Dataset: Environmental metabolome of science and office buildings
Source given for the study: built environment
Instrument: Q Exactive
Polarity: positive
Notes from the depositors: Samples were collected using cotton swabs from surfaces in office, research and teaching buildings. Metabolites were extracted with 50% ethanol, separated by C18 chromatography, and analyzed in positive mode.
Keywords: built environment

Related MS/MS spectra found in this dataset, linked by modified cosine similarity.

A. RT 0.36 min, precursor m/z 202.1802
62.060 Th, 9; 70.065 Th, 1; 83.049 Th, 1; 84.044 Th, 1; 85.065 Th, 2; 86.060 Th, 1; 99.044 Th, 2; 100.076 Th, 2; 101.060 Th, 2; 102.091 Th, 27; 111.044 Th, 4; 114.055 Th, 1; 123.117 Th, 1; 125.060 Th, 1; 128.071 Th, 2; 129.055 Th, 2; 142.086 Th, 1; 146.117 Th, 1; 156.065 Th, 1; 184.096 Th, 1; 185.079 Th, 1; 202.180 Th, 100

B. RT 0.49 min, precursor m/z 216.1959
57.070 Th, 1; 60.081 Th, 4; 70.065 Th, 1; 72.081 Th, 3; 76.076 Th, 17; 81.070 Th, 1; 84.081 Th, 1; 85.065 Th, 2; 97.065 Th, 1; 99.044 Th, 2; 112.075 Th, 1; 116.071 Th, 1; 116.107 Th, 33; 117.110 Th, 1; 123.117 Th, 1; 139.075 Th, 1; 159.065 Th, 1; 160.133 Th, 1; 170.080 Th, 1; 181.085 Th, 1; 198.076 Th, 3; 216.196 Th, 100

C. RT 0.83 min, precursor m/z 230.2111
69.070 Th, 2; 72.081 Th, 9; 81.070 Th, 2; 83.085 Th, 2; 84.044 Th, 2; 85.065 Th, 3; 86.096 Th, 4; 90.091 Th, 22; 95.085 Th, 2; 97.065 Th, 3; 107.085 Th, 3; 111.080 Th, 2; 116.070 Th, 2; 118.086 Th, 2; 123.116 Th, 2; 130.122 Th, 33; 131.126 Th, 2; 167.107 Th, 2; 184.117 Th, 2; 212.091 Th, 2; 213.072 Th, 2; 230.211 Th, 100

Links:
A to B: +14.016, +CH2
B to C: +14.015, +CH2

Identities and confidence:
A: [M+H]+ of C11H23NO2. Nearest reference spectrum 4-Hydroxy-1-(2-hydroxyethyl)-2,2,6,6-tetramethylpiperidine, CC1(C)CC(O)CC(C)(C)N1CCO; the fit is partial, so an isomer is as likely.
B: Fragments: 116.107 C6H14NO+, 76.076 C3H10NO+, 60.081 C3H10N+. Likely formula C12H25NO2 ([M+H]+, ion C12H26NO2+).
C: Main product ions: 130.122 C7H16NO+, 90.091 C4H12NO+, 72.081 C4H10N+. Likely formula C13H27NO2 ([M+H]+, ion C13H28NO2+).
